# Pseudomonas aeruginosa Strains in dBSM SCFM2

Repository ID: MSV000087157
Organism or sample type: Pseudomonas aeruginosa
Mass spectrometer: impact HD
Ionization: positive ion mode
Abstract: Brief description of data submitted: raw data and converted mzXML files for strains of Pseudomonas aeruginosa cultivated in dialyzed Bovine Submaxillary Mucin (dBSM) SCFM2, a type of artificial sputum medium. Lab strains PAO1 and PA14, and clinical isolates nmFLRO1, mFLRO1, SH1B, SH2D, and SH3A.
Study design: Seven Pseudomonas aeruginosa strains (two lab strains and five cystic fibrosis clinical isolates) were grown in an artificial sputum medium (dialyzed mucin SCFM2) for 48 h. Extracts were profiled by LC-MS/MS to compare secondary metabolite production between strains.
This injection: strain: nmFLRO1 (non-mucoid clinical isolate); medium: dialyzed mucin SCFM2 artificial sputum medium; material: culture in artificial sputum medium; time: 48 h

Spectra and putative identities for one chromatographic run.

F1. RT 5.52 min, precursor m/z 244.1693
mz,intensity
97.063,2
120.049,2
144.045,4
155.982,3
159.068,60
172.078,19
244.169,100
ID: Best structure, with high confidence: HHQ, CCCCCCCc1cc(=O)c2ccccc2[nH]1 (C16H21NO, [M+H]+). Class: Quinolines and derivatives.
Chance of each structure for C16H21NO [M+H]+: HHQ, CCCCCCCc1cc(=O)c2ccccc2[nH]1: 97%; something else: 3%
Peak formulas, by exact mass: 244.169: C16H22NO+ (precursor); 159.068: C10H9NO+•; 144.045: C9H6NO+ loss of C7H16

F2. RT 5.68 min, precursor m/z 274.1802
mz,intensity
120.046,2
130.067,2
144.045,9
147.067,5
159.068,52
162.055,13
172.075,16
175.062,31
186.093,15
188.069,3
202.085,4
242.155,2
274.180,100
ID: C17H24NO2+; most likely C17H23NO2 as [M+H]+. No structure assigned. Class: Quinolines and derivatives.
Chance of each structure for C17H23NO2 [M+H]+: 2-n-octyl-4-hydroxyquinoline N-oxide, CCCCCCCCc1cc(O)c2ccccc2[n+]1[O-]: 48%; 2-heptyl-1-methoxy-4(1H)-quinolinone, CCCCCCCc1cc(=O)c2ccccc2n1OC: 5%; something else: 47%
Peak formulas, by exact mass: 274.180: C17H24NO2+ (precursor); 202.085: C12H12NO2+ loss of C5H12; 175.062: C10H9NO2+•; 172.075: C11H10NO+ loss of C6H14O; 162.055: C9H8NO2+ loss of C8H16; 159.068: C10H9NO+•; 144.045: C9H6NO+ loss of C8H18O

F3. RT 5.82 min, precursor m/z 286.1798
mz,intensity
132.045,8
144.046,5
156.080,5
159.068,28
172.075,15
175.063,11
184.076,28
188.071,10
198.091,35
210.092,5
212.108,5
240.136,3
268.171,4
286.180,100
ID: [M+H]+ of C18H23NO2; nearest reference CCCCCC=CCc1c(C)c(O)c2ccccc2[n+]1[O-], or a close isomer.
Peak formulas, by exact mass: 286.180: C18H24NO2+ (precursor); 198.091: C13H12NO+ loss of C5H12O; 188.071: C11H10NO2+ loss of C7H14; 184.076: C12H10NO+ loss of C6H14O; 175.063: C10H9NO2+•; 172.075: C11H10NO+ loss of C7H14O; 159.068: C10H9NO+•; 132.045: C8H6NO+ loss of C10H18O

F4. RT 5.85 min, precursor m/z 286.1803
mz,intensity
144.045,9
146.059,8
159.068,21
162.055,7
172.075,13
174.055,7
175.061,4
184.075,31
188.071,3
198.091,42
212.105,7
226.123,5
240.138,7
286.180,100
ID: [M+H]+ of C18H23NO2; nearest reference CCCCCC=CCc1c(C)c(O)c2ccccc2[n+]1[O-], or a close isomer.
Peak formulas, by exact mass: 286.180: C18H24NO2+ (precursor); 240.138: C16H18NO+ loss of C2H6O; 226.123: C15H16NO+ loss of C3H8O; 198.091: C13H12NO+ loss of C5H12O; 188.071: C11H10NO2+ loss of C7H14; 184.075: C12H10NO+ loss of C6H14O; 174.055: C10H8NO2+ loss of C8H16; 172.075: C11H10NO+ loss of C7H14O; 162.055: C9H8NO2+ loss of C9H16; 159.068: C10H9NO+•; 146.059: C9H8NO+ loss of C9H16O; 144.045: C9H6NO+ loss of C9H18O

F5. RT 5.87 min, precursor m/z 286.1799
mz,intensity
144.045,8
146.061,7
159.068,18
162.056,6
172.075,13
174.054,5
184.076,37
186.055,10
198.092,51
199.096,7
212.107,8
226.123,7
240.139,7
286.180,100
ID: C18H23NO2, [M+H]+: CCCCCC=CCc1c(C)c(O)c2ccccc2[n+]1[O-] or an isomer (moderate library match).
Peak formulas, by exact mass: 286.180: C18H24NO2+ (precursor); 240.139: C16H18NO+ loss of C2H6O; 226.123: C15H16NO+ loss of C3H8O; 212.107: C14H14NO+ loss of C4H10O; 198.092: C13H12NO+ loss of C5H12O; 186.055: C11H8NO2+ loss of C7H16; 184.076: C12H10NO+ loss of C6H14O; 174.054: C10H8NO2+ loss of C8H16; 172.075: C11H10NO+ loss of C7H14O; 159.068: C10H9NO+•; 146.061: C9H8NO+ loss of C9H16O; 144.045: C9H6NO+ loss of C9H18O

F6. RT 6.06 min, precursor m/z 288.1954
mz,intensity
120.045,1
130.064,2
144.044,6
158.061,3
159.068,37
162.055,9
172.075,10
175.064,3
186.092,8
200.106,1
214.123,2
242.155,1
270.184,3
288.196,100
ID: Composition C18H26NO2+; not identified further. Class: Quinolines and derivatives.
Peak formulas, by exact mass: 288.196: C18H26NO2+ (precursor); 270.184: C18H24NO+ loss of H2O; 186.092: C12H12NO+ loss of C6H14O; 172.075: C11H10NO+ loss of C7H16O; 162.055: C9H8NO2+ loss of C9H18; 159.068: C10H9NO+•; 144.044: C9H6NO+ loss of C9H20O; 130.064: C9H8N+ loss of C9H18O2

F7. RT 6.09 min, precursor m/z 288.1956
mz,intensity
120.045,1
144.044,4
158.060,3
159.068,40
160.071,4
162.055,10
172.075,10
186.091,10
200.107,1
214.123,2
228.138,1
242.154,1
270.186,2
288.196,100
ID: Composition C18H26NO2+; not identified further. Class: Quinolines and derivatives.
Peak formulas, by exact mass: 288.196: C18H26NO2+ (precursor); 270.186: C18H24NO+ loss of H2O; 186.091: C12H12NO+ loss of C6H14O; 172.075: C11H10NO+ loss of C7H16O; 162.055: C9H8NO2+ loss of C9H18; 159.068: C10H9NO+•; 158.060: C10H8NO+ loss of C8H18O; 144.044: C9H6NO+ loss of C9H20O

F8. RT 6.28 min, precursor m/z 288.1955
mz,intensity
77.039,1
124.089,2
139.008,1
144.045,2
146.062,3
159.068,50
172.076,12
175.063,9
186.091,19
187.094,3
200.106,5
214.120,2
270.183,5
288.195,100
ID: Composition C18H26NO2+; not identified further. Class: Quinolines and derivatives.
Peak formulas, by exact mass: 288.195: C18H26NO2+ (precursor); 200.106: C13H14NO+ loss of C5H12O; 186.091: C12H12NO+ loss of C6H14O; 175.063: C10H9NO2+•; 172.076: C11H10NO+ loss of C7H16O; 159.068: C10H9NO+•; 144.045: C9H6NO+ loss of C9H20O

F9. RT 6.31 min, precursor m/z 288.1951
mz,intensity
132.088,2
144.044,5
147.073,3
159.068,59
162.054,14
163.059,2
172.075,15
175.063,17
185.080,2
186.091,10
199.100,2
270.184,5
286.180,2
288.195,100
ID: Composition C18H26NO2+; not identified further. Class: Quinolines and derivatives.
Peak formulas, by exact mass: 288.195: C18H26NO2+ (precursor); 270.184: C18H24NO+ loss of H2O; 186.091: C12H12NO+ loss of C6H14O; 175.063: C10H9NO2+•; 172.075: C11H10NO+ loss of C7H16O; 162.054: C9H8NO2+ loss of C9H18; 159.068: C10H9NO+•; 144.044: C9H6NO+ loss of C9H20O

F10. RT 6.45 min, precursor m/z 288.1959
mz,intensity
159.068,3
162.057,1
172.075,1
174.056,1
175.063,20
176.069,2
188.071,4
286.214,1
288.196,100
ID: Composition C18H26NO2+; not identified further. Class: Quinolines and derivatives.
Peak formulas, by exact mass: 288.196: C18H26NO2+ (precursor); 188.071: C11H10NO2+ loss of C7H16; 175.063: C10H9NO2+•; 172.075: C11H10NO+ loss of C7H16O; 159.068: C10H9NO+•

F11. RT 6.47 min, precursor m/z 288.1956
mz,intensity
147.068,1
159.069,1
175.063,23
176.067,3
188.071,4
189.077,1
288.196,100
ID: Composition C18H26NO2+; not identified further. Class: Quinolines and derivatives.
Peak formulas, by exact mass: 288.196: C18H26NO2+ (precursor); 188.071: C11H10NO2+ loss of C7H16; 175.063: C10H9NO2+•

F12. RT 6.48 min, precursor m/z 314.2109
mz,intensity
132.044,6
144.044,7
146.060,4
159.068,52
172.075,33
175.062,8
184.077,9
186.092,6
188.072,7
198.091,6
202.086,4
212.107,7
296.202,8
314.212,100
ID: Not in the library, but it fragments like a known compound (CCCCCC=CCc1c(C)c(O)c2ccccc2[n+]1[O-]) offset by +28.0313 = +C2H4. (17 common, 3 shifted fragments) Likely C20H27NO2, observed as [M+H]+. The scaffold is a hypothesis.
Peak formulas, by exact mass: 314.212: C20H28NO2+ (precursor); 212.107: C14H14NO+ loss of C6H14O; 202.086: C12H12NO2+ loss of C8H16; 198.091: C13H12NO+ loss of C7H16O; 175.062: C10H9NO2+•; 172.075: C11H10NO+ loss of C9H18O; 159.068: C10H9NO+•; 146.060: C9H8NO+ loss of C11H20O; 144.044: C9H6NO+ loss of C11H22O; 132.044: C8H6NO+ loss of C12H22O

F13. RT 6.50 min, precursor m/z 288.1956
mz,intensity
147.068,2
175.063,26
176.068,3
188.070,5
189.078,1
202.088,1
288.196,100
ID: Composition C18H26NO2+; not identified further. Class: Quinolines and derivatives.
Peak formulas, by exact mass: 288.196: C18H26NO2+ (precursor); 188.070: C11H10NO2+ loss of C7H16; 175.063: C10H9NO2+•

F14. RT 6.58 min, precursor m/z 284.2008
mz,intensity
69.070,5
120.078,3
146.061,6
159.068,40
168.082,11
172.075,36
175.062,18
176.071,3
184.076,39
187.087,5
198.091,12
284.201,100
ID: Formula C19H25NO ([M+H]+), rings plus double bonds: 8. No structure assigned.
Peak formulas, by exact mass: 284.201: C19H26NO+ (precursor); 198.091: C13H12NO+ loss of C6H14; 184.076: C12H10NO+ loss of C7H16; 172.075: C11H10NO+ loss of C8H16; 159.068: C10H9NO+•; 69.070: C5H9+

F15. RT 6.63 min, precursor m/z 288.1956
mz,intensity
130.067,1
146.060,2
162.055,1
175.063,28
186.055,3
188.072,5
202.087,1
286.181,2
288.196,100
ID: Composition C18H26NO2+; not identified further. Class: Quinolines and derivatives.
Peak formulas, by exact mass: 288.196: C18H26NO2+ (precursor); 175.063: C10H9NO2+•; 146.060: C9H8NO+ loss of C9H18O

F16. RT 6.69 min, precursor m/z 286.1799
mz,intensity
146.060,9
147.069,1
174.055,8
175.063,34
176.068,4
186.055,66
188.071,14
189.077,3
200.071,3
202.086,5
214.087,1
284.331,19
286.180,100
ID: C18H24NO2+; most likely C18H23NO2 as [M+H]+. No structure assigned. Class: Quinolines and derivatives.
Chance of each structure for C18H23NO2 [M+H]+: 1-hydroxy-2-(non-1-en-1-yl)quinolin-4-one, CCCCCCCC=Cc1cc(=O)c2ccccc2n1O: 30%; CCCCCCCC=Cc1[nH]c2ccccc2c(=O)c1O (in silico): 12%; something else: 58%
Peak formulas, by exact mass: 286.180: C18H24NO2+ (precursor); 202.086: C12H12NO2+ loss of C6H12; 200.071: C12H10NO2+ loss of C6H14; 188.071: C11H10NO2+ loss of C7H14; 186.055: C11H8NO2+ loss of C7H16; 175.063: C10H9NO2+•; 174.055: C10H8NO2+ loss of C8H16; 146.060: C9H8NO+ loss of C9H16O

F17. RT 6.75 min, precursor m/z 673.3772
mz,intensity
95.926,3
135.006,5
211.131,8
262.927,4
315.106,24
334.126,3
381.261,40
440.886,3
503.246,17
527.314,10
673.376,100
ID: C32H58NaO13+; most likely C32H58O13 as [M+Na]+. No structure assigned.
Chance of each structure for C32H58O13 [M+Na]+: Rha-Rha-C10-C10, CCCCCCCC(CC(=O)O)OC(=O)CC(CCCCCCC)OC1OC(C)C(O)C(O)C1OC1OC(C)C(O)C(O)C1O: 21%; CCCCCCCC(CC(=O)O)OC(=O)CC(CCCCCCC)OC1OC(C)C(O)C(OC2OC(C)C(O)C(O)C2O)C1O: 11%; CCCCCCCC(CC(=O)O)OC(=O)CC(CCCCCCC)OC1(OC2OC(C)C(O)C(O)C2O)COC(C)C(O)C1O: 3%; something else: 65%
Peak formulas, by exact mass: 673.376: C32H58NaO13+ (precursor); 381.261: C20H38NaO5+; 262.927: C4NaO12+

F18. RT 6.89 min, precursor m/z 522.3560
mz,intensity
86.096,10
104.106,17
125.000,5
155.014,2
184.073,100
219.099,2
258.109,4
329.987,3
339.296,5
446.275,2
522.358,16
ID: Fragments are those of a lysophosphatidylcholine. Mass fits LPC 18:1, C26H52NO7P, as [M+H]+. Double-bond position and branching are not determined.
Peak formulas, by exact mass: 522.358: C26H53NO7P+ (precursor); 184.073: C5H15NO4P+; 125.000: C2H6O4P+; 104.106: C5H14NO+; 86.096: C5H12N+

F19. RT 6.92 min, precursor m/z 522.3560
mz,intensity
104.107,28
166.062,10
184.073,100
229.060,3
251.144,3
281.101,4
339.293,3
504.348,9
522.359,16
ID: Fragments are those of a lysophosphatidylcholine. Mass fits LPC 18:1, C26H52NO7P, as [M+H]+. The chain is known only by its carbons and double bonds.
Peak formulas, by exact mass: 522.359: C26H53NO7P+ (precursor); 184.073: C5H15NO4P+; 166.062: C5H13NO3P+; 104.107: C5H14NO+

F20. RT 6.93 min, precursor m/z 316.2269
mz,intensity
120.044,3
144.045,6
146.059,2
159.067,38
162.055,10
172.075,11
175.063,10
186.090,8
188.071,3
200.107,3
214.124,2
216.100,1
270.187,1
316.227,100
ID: C20H30NO2+; most likely C20H29NO2 as [M+H]+. No structure assigned. Class: Quinolines and derivatives.
Chance of each structure for C20H29NO2 [M+H]+: CCCCCCCCCCCc1cc(O)c2ccccc2[n+]1[O-] (in silico): 13%; something else: 87%
Peak formulas, by exact mass: 316.227: C20H30NO2+ (precursor); 200.107: C13H14NO+ loss of C7H16O; 188.071: C11H10NO2+ loss of C9H20; 186.090: C12H12NO+ loss of C8H18O; 175.063: C10H9NO2+•; 172.075: C11H10NO+ loss of C9H20O; 162.055: C9H8NO2+ loss of C11H22; 159.067: C10H9NO+•; 146.059: C9H8NO+ loss of C11H22O; 144.045: C9H6NO+ loss of C11H24O; 120.044: C7H6NO+ loss of C13H24O

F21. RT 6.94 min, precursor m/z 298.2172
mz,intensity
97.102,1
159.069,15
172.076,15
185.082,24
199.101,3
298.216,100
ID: C20H28NO+; most likely C20H27NO as [M+H]+. No structure assigned. Class: Quinolines and derivatives.
Chance of each structure for C20H27NO [M+H]+: 2-[(E)-undec-1-enyl]-1H-quinolin-4-one, CCCCCCCCCC=Cc1cc(O)c2ccccc2n1: 14%; something else: 86%
Peak formulas, by exact mass: 298.216: C20H28NO+ (precursor); 185.082: C12H11NO+•; 172.076: C11H10NO+ loss of C9H18; 97.102: C7H13+

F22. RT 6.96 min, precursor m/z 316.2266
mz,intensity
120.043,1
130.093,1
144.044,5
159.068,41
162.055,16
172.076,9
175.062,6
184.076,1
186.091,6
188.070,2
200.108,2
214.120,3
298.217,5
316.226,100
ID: C20H30NO2+; most likely C20H29NO2 as [M+H]+. No structure assigned. Class: Quinolines and derivatives.
Chance of each structure for C20H29NO2 [M+H]+: CCCCCCCCCCCc1cc(O)c2ccccc2[n+]1[O-] (in silico): 13%; something else: 87%
Peak formulas, by exact mass: 316.226: C20H30NO2+ (precursor); 298.217: C20H28NO+ loss of H2O; 188.070: C11H10NO2+ loss of C9H20; 186.091: C12H12NO+ loss of C8H18O; 175.062: C10H9NO2+•; 172.076: C11H10NO+ loss of C9H20O; 162.055: C9H8NO2+ loss of C11H22; 159.068: C10H9NO+•; 144.044: C9H6NO+ loss of C11H24O

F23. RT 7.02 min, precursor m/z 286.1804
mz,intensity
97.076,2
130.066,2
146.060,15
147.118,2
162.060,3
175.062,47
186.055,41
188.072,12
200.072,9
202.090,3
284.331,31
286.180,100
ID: C18H24NO2+; most likely C18H23NO2 as [M+H]+. No structure assigned. Class: Quinolines and derivatives.
Chance of each structure for C18H23NO2 [M+H]+: 1-hydroxy-2-(non-1-en-1-yl)quinolin-4-one, CCCCCCCC=Cc1cc(=O)c2ccccc2n1O: 30%; CCCCCCCC=Cc1[nH]c2ccccc2c(=O)c1O (in silico): 12%; something else: 58%
Peak formulas, by exact mass: 286.180: C18H24NO2+ (precursor); 186.055: C11H8NO2+ loss of C7H16; 175.062: C10H9NO2+•; 146.060: C9H8NO+ loss of C9H16O; 130.066: C9H8N+ loss of C9H16O2

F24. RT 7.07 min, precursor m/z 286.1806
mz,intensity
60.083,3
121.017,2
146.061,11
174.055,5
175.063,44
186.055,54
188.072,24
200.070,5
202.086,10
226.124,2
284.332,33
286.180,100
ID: C18H24NO2+; most likely C18H23NO2 as [M+H]+. No structure assigned. Class: Quinolines and derivatives.
Chance of each structure for C18H23NO2 [M+H]+: 1-hydroxy-2-(non-1-en-1-yl)quinolin-4-one, CCCCCCCC=Cc1cc(=O)c2ccccc2n1O: 30%; CCCCCCCC=Cc1[nH]c2ccccc2c(=O)c1O (in silico): 12%; something else: 58%
Peak formulas, by exact mass: 286.180: C18H24NO2+ (precursor); 202.086: C12H12NO2+ loss of C6H12; 200.070: C12H10NO2+ loss of C6H14; 186.055: C11H8NO2+ loss of C7H16; 175.063: C10H9NO2+•; 174.055: C10H8NO2+ loss of C8H16; 146.061: C9H8NO+ loss of C9H16O

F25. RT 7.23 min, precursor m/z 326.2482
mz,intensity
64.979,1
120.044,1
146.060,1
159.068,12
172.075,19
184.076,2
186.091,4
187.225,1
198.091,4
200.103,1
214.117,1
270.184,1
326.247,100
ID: C22H32NO+; most likely C22H31NO as [M+H]+. No structure assigned. Class: Quinolines and derivatives.
Chance of each structure for C22H31NO [M+H]+: 2-[(E)-tridec-4-enyl]-1H-quinolin-4-one, CCCCCCCCC=CCCCc1cc(=O)c2ccccc2[nH]1: 30%; something else: 70%
Peak formulas, by exact mass: 326.247: C22H32NO+ (precursor); 270.184: C18H24NO+ loss of C4H8; 198.091: C13H12NO+ loss of C9H20; 186.091: C12H12NO+ loss of C10H20; 184.076: C12H10NO+ loss of C10H22; 172.075: C11H10NO+ loss of C11H22; 159.068: C10H9NO+•; 146.060: C9H8NO+ loss of C13H24; 120.044: C7H6NO+

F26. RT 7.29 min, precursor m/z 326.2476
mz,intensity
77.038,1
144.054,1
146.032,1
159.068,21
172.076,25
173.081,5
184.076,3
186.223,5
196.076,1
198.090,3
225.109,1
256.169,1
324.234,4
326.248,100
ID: C22H32NO+; most likely C22H31NO as [M+H]+. No structure assigned. Class: Quinolines and derivatives.
Chance of each structure for C22H31NO [M+H]+: 2-[(E)-tridec-4-enyl]-1H-quinolin-4-one, CCCCCCCCC=CCCCc1cc(=O)c2ccccc2[nH]1: 30%; something else: 70%
Peak formulas, by exact mass: 326.248: C22H32NO+ (precursor); 198.090: C13H12NO+ loss of C9H20; 184.076: C12H10NO+ loss of C10H22; 172.076: C11H10NO+ loss of C11H22; 159.068: C10H9NO+•

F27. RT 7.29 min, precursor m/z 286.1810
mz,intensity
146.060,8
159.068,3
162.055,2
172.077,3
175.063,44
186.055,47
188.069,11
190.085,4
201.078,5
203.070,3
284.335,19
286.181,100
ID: C18H24NO2+; most likely C18H23NO2 as [M+H]+. No structure assigned. Class: Quinolines and derivatives.
Chance of each structure for C18H23NO2 [M+H]+: 1-hydroxy-2-(non-1-en-1-yl)quinolin-4-one, CCCCCCCC=Cc1cc(=O)c2ccccc2n1O: 25%; CCCCCCCC=Cc1[nH]c2ccccc2c(=O)c1O (in silico): 9%; something else: 66%
Peak formulas, by exact mass: 286.181: C18H24NO2+ (precursor); 201.078: C12H11NO2+•; 190.085: C11H12NO2+ loss of C7H12; 186.055: C11H8NO2+ loss of C7H16; 175.063: C10H9NO2+•; 162.055: C9H8NO2+ loss of C9H16; 146.060: C9H8NO+ loss of C9H16O

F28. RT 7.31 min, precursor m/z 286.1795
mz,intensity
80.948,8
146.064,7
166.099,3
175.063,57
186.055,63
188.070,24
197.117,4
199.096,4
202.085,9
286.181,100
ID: C18H24NO2+; most likely C18H23NO2 as [M+H]+. No structure assigned. Class: Quinolines and derivatives.
Chance of each structure for C18H23NO2 [M+H]+: 1-hydroxy-2-(non-1-en-1-yl)quinolin-4-one, CCCCCCCC=Cc1cc(=O)c2ccccc2n1O: 30%; CCCCCCCC=Cc1[nH]c2ccccc2c(=O)c1O (in silico): 12%; something else: 58%
Peak formulas, by exact mass: 286.181: C18H24NO2+ (precursor); 188.070: C11H10NO2+ loss of C7H14; 186.055: C11H8NO2+ loss of C7H16; 175.063: C10H9NO2+•

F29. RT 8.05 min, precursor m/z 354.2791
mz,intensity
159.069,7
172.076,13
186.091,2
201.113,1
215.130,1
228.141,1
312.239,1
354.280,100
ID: C24H36NO+; most likely C24H35NO as [M+H]+. No structure assigned. Class: Quinolines and derivatives.
Chance of each structure for C24H35NO [M+H]+: CCCCCCCCC=CCCCCCc1cc(=O)c2ccccc2[nH]1 (in silico): 12%; something else: 88%
Peak formulas, by exact mass: 354.280: C24H36NO+ (precursor); 186.091: C12H12NO+ loss of C12H24; 172.076: C11H10NO+ loss of C13H26

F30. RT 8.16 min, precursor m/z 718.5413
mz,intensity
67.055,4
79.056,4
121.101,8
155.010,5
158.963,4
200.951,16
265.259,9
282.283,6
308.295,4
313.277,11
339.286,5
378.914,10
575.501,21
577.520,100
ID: Fragments are those of a phosphatidylethanolamine. Mass fits PE 34:1, C39H76NO8P, as [M+H]+.
Peak formulas, by exact mass: 577.520: C37H69O4+ loss of C2H8NO4P; 575.501: C37H67O4+ loss of C2H10NO4P; 313.277: C22H35N+•; 308.295: C20H38NO+; 155.010: C3H8O5P+; 121.101: C9H13+

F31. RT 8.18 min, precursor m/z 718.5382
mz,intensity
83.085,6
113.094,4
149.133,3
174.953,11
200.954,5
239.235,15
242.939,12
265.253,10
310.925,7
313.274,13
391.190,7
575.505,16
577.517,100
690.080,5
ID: [M+H]+ of PE 34:1, C39H76NO8P (rule-based lipid annotation). Only the total of carbons and double bonds is known.
Peak formulas, by exact mass: 577.517: C37H69O4+ loss of C2H8NO4P; 313.274: C19H37O3+; 265.253: C18H33O+; 83.085: C6H11+

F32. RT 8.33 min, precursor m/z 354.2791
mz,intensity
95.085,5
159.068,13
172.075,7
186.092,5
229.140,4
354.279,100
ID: C24H36NO+; most likely C24H35NO as [M+H]+. No structure assigned. Class: Quinolines and derivatives.
Chance of each structure for C24H35NO [M+H]+: 1-methyl-2-[(Z)-tetradec-5-enyl]quinolin-4-one, CCCCCCCCC=CCCCCc1cc(=O)c2ccccc2n1C: 11%; 1-methyl-2-[(Z)-tetradec-4-enyl]quinolin-4-one, CCCCCCCCCC=CCCCc1cc(=O)c2ccccc2n1C: 7%; 1-methyl-2-tetradec-13-enylquinolin-4-one, C=CCCCCCCCCCCCCc1cc(=O)c2ccccc2n1C: 7%; CCCCCC=CCCCCCCCCc1cc(=O)c2ccccc2[nH]1 (in silico): 6%; something else: 69%
Peak formulas, by exact mass: 354.279: C24H36NO+ (precursor); 186.092: C12H12NO+ loss of C12H24; 172.075: C11H10NO+ loss of C13H26; 159.068: C10H9NO+•; 95.085: C7H11+

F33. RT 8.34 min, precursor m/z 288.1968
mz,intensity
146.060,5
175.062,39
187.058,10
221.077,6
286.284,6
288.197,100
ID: Composition C18H26NO2+; not identified further. Class: Quinolines and derivatives.
Peak formulas, by exact mass: 288.197: C18H26NO2+ (precursor); 175.062: C10H9NO2+•; 146.060: C9H8NO+ loss of C9H18O
